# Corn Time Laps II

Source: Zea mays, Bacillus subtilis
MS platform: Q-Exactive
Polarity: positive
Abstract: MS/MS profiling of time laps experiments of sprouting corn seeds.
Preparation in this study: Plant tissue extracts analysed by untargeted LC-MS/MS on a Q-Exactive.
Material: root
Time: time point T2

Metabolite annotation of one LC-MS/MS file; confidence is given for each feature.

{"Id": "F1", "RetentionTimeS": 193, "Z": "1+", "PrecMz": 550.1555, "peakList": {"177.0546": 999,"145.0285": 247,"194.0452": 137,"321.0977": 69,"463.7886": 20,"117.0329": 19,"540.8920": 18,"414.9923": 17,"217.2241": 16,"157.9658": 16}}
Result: Ion C25H28NO13+, likely [M+H]+ of C25H27NO13; structure open.
Fragment ions: m/z 145.0285 C9H5O2+; m/z 177.0546 C10H9O3+; m/z 194.0452 C9H8NO4+; m/z 321.0977 C16H17O7+

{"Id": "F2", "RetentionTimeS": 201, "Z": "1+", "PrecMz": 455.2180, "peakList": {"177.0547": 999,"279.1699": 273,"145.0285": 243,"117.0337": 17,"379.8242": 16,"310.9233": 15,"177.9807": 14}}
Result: Ion C25H31N2O6+, likely [M+H]+ of C25H30N2O6; structure open.
Ranked candidates for C25H30N2O6 [M+H]+: COc1cc(C=CC(=O)NCCCCCNC(=O)C=Cc2ccc(O)c(OC)c2)ccc1O (in silico): 0.21; not listed: 0.79
Fragment ions: m/z 145.0285 C9H5O2+; m/z 177.0547 C10H9O3+; m/z 279.1699 C15H23N2O3+

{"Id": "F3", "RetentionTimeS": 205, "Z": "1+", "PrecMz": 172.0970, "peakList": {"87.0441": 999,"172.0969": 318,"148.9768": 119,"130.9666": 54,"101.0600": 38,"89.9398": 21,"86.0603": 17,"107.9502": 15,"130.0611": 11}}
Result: The ion is C8H14NO3+. Possibly formed in the source.
Fragment ions: m/z 87.0441 C4H7O2+; m/z 172.0969 precursor

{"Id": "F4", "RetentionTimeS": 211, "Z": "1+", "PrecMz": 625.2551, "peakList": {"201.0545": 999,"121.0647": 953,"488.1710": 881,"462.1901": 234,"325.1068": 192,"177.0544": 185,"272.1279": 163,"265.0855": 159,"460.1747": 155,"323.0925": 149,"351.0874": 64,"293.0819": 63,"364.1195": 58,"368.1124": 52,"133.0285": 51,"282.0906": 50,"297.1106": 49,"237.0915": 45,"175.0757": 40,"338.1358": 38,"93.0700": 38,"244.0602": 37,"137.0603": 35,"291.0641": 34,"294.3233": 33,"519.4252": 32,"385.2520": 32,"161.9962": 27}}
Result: Ion C36H37N2O8+, likely [M+H]+ of C36H36N2O8; structure open.
Ranked candidates for C36H36N2O8 [M+H]+: Cannabisin D, COc1cc(C2c3cc(O)c(OC)cc3C=C(C(=O)NCCc3ccc(O)cc3)C2C(=O)NCCc2ccc(O)cc2)ccc1O: 0.10; Grossamide or its isomer, COc1cc(C2Oc3c(OC)cc(C=CC(=O)NCCc4ccc(O)cc4)cc3C2C(=O)NCCc2ccc(O)cc2)ccc1O: 0.09; Heliotropamide, COc1cc(C=C2C(=O)N(CCc3ccc(O)cc3)C(c3ccc(O)c(OC)c3)C2C(=O)NCCc2ccc(O)cc2)ccc1O: 0.05; COc1cc(C=C(C(=O)NCCc2ccc(O)cc2)C(=Cc2ccc(O)c(OC)c2)C(=O)NCCc2ccc(O)cc2)ccc1O: 0.05; COc1cc(C2c3cc(O)c(OC)cc3C(=CC(=O)NCCc3ccc(O)cc3)C2C(=O)NCCc2ccc(O)cc2)ccc1O: 0.05; not listed: 0.66
Fragment ions: m/z 121.0647 C8H9O+; m/z 133.0285 C8H5O2+; m/z 177.0544 C10H9O3+; m/z 201.0545 C12H9O3+; m/z 237.0915 C16H13O2+; m/z 265.0855 C17H13O3+; m/z 272.1279 C16H18NO3+; m/z 282.0906 C20H12NO+; m/z 293.0819 C18H13O4+; m/z 297.1106 C18H17O4+; m/z 323.0925 C19H15O5+; m/z 325.1068 C19H17O5+; m/z 351.0874 C20H15O6+; m/z 364.1195 C21H18NO5+; m/z 368.1124 C20H18NO6+; m/z 460.1747 C27H26NO6+; m/z 462.1901 C27H28NO6+; m/z 488.1710 C28H26NO7+

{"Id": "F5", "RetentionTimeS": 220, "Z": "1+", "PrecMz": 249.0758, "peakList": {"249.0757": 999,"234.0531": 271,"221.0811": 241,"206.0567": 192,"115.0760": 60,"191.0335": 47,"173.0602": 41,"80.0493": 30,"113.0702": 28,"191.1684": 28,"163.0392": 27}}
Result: Ion C13H13O5+, likely [M+H]+ of C13H12O5; structure open.
Fragment ions: m/z 163.0392 C9H7O3+; m/z 173.0602 C11H9O2+; m/z 191.0335 C10H7O4+; m/z 206.0567 C11H10O4+•; m/z 221.0811 C12H13O4+; m/z 234.0531 C12H10O5+•; m/z 249.0757 precursor

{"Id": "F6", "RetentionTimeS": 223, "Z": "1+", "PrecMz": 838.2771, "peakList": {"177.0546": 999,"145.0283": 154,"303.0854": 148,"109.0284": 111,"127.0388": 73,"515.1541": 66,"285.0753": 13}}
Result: Smiglaside C (Not validated), COc1cc(C=CC(=O)OCC2OC(CO)(OC3OC(COC(C)=O)C(OC(C)=O)C(O)C3OC(C)=O)C(OC(=O)C=Cc3ccc(O)c(OC)c3)C2O)ccc1O or a close isomer (C38H44O20, [M+NH4]+).
Ranked candidates for C38H44O20 [M+NH4]+: Smiglaside C (Not validated), COc1cc(C=CC(=O)OCC2OC(CO)(OC3OC(COC(C)=O)C(OC(C)=O)C(O)C3OC(C)=O)C(OC(=O)C=Cc3ccc(O)c(OC)c3)C2O)ccc1O: 0.35; COc1cc(C=CC(=O)OCC2OC(COC(C)=O)(OC3OC(COC(C)=O)C(O)C(O)C3O)C(OC(=O)C=Cc3ccc(O)c(OC)c3)C2OC(C)=O)ccc1O: 0.03; not listed: 0.62
Fragment ions: m/z 109.0284 C6H5O2+; m/z 127.0388 C6H7O3+; m/z 145.0283 C9H5O2+; m/z 177.0546 C10H9O3+; m/z 303.0854 C16H15O6+; m/z 515.1541 C26H27O11+

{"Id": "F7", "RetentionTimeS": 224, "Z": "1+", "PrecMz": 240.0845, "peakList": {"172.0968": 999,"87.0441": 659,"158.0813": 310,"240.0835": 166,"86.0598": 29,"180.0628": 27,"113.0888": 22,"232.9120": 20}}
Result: Ion C9H15NNaO5+, likely [M+Na]+ of C9H15NO5; structure open. This ion alone may not settle the call.
Fragment ions: m/z 87.0441 C4H7O2+; m/z 158.0813 C7H12NO3+; m/z 172.0968 C8H14NO3+; m/z 240.0835 precursor

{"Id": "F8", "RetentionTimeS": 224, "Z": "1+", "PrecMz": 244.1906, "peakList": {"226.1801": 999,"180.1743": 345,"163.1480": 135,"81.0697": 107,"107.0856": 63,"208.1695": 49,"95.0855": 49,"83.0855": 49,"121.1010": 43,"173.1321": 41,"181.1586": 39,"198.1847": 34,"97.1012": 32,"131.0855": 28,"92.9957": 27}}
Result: Ion C13H26NO3+, likely [M+H]+ of C13H25NO3; structure open.
Ranked candidates for C13H25NO3 [M+H]+: 13-amino-13-oxotridecanoic acid, NC(=O)CCCCCCCCCCCC(=O)O (in silico): 0.21; not listed: 0.79
Fragment ions: m/z 81.0697 C6H9+; m/z 83.0855 C6H11+; m/z 95.0855 C7H11+; m/z 107.0856 C8H11+; m/z 121.1010 C9H13+; m/z 163.1480 C12H19+; m/z 173.1321 C13H17+; m/z 180.1743 C12H22N+; m/z 208.1695 C13H22NO+; m/z 226.1801 C13H24NO2+

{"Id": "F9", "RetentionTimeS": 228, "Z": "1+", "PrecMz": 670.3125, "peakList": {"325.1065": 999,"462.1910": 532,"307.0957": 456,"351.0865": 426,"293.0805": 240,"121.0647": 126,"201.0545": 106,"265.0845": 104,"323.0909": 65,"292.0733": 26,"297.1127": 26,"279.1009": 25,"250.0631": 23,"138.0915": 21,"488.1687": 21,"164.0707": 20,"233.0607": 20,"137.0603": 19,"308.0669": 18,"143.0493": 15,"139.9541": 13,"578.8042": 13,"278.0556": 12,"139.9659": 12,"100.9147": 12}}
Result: Unassigned.

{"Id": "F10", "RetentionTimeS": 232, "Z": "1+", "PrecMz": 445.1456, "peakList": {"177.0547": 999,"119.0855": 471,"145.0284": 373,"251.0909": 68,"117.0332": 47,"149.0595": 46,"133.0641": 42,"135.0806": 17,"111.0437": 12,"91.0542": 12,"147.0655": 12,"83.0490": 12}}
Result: No annotation.

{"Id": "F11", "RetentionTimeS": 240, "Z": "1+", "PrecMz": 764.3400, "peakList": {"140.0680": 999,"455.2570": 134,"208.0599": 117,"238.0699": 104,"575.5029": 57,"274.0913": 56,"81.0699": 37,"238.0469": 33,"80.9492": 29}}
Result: Unassigned.

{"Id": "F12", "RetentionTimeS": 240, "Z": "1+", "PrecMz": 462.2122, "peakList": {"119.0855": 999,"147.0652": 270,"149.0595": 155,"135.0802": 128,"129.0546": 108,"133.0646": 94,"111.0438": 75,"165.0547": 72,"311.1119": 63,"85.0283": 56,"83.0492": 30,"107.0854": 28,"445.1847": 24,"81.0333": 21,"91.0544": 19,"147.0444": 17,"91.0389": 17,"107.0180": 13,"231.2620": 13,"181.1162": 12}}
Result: Ion C24H32NO8+, likely [M+NH4]+ of C24H28O8; structure open.
Fragment ions: m/z 85.0283 C4H5O2+; m/z 111.0438 C6H7O2+; m/z 119.0855 C9H11+; m/z 129.0546 C6H9O3+; m/z 133.0646 C9H9O+; m/z 135.0802 C9H11O+; m/z 147.0652 C6H11O4+; m/z 149.0595 C9H9O2+; m/z 165.0547 C9H9O3+; m/z 311.1119 C15H19O7+

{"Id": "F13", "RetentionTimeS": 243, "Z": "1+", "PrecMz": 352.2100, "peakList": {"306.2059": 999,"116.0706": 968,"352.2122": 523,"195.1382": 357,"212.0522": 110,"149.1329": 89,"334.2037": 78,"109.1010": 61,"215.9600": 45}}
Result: Ion C19H30NO5+, likely [M+H]+ of C19H29NO5; structure open.
Fragment ions: m/z 109.1010 C8H13+; m/z 116.0706 C5H10NO2+; m/z 149.1329 C11H17+; m/z 195.1382 C12H19O2+; m/z 306.2059 C18H28NO3+; m/z 352.2122 precursor

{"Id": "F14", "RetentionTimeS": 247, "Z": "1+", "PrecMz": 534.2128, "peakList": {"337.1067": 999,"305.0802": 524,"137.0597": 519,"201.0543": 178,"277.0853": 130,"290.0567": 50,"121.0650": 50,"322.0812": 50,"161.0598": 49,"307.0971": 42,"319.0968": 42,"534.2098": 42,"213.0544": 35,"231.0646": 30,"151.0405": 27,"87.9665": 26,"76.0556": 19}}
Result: The ion is C30H32NO8+.
Fragment ions: m/z 121.0650 C8H9O+; m/z 137.0597 C8H9O2+; m/z 161.0598 C10H9O2+; m/z 201.0543 C12H9O3+; m/z 277.0853 C18H13O3+; m/z 305.0802 C19H13O4+; m/z 307.0971 C19H15O4+; m/z 319.0968 C20H15O4+; m/z 337.1067 C20H17O5+; m/z 534.2098 precursor

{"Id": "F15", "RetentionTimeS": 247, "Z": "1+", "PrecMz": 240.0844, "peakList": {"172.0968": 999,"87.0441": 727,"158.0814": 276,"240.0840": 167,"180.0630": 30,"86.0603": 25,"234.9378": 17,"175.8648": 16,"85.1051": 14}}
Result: Ion C9H15NNaO5+, likely [M+Na]+ of C9H15NO5; structure open. This ion alone may not settle the call.
Fragment ions: m/z 87.0441 C4H7O2+; m/z 158.0814 C7H12NO3+; m/z 172.0968 C8H14NO3+; m/z 240.0840 precursor

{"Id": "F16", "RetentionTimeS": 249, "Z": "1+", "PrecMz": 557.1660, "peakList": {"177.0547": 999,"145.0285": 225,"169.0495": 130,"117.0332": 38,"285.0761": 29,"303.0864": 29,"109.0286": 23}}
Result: The ion is C28H29O12+.
Fragment ions: m/z 145.0285 C9H5O2+; m/z 169.0495 C8H9O4+; m/z 177.0547 C10H9O3+

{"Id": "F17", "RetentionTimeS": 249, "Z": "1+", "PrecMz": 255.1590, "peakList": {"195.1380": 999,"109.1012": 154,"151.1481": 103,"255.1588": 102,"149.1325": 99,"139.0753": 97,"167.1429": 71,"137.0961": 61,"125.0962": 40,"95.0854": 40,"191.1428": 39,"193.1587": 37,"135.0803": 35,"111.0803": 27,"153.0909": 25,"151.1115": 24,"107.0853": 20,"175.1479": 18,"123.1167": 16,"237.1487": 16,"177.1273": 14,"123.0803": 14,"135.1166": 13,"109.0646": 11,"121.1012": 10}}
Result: The ion is C14H23O4+.
Fragment ions: m/z 109.1012 C8H13+; m/z 137.0961 C9H13O+; m/z 139.0753 C8H11O2+; m/z 149.1325 C11H17+; m/z 151.1481 C11H19+; m/z 167.1429 C11H19O+; m/z 195.1380 C12H19O2+; m/z 255.1588 precursor

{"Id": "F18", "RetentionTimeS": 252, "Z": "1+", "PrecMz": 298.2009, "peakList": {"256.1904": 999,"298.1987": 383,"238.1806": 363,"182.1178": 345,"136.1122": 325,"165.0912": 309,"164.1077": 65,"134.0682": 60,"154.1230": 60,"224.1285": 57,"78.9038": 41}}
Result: Tentative composition C16H28NO4+.
Fragment ions: m/z 136.1122 C9H14N+; m/z 154.1230 C9H16NO+; m/z 164.1077 C10H14NO+; m/z 165.0912 C10H13O2+; m/z 182.1178 C10H16NO2+; m/z 224.1285 C12H18NO3+; m/z 238.1806 C14H24NO2+; m/z 256.1904 C14H26NO3+; m/z 298.1987 precursor

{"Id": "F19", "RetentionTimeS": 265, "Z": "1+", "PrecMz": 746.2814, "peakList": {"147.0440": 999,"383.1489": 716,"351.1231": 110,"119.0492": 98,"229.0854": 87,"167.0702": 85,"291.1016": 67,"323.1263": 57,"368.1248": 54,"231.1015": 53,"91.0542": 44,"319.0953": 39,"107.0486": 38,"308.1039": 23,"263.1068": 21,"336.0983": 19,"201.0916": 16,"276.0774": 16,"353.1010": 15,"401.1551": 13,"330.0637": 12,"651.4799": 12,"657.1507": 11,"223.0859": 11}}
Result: Ion C40H44NO13+, likely [M+NH4]+ of C40H40O13; structure open.
Ranked candidates for C40H40O13 [M+NH4]+: COc1cc(C2OC(c3cc(OC)c(O)c(OC)c3)C(COC(=O)C=Cc3ccc(O)cc3)C2COC(=O)C=Cc2ccc(O)cc2)cc(OC)c1O: 0.30; COc1cc(C2OC(c3cc(OC)c(O)c(OC)c3)C(COC(=O)C=Cc3ccc(O)cc3)C2COC(=O)C=Cc2ccc(O)cc2)cc(CO)c1O: 0.07; not listed: 0.63
Fragment ions: m/z 91.0542 C7H7+; m/z 119.0492 C8H7O+; m/z 147.0440 C9H7O2+; m/z 167.0702 C9H11O3+; m/z 229.0854 C14H13O3+; m/z 231.1015 C14H15O3+; m/z 291.1016 C19H15O3+; m/z 323.1263 C20H19O4+; m/z 351.1231 C21H19O5+; m/z 383.1489 C22H23O6+

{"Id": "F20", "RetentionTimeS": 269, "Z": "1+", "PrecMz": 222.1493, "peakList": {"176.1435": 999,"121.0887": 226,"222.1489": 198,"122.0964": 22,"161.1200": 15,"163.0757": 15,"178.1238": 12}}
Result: The ion is C13H20NO2+.
Fragment ions: m/z 121.0887 C8H11N+•; m/z 176.1435 C12H18N+; m/z 222.1489 precursor
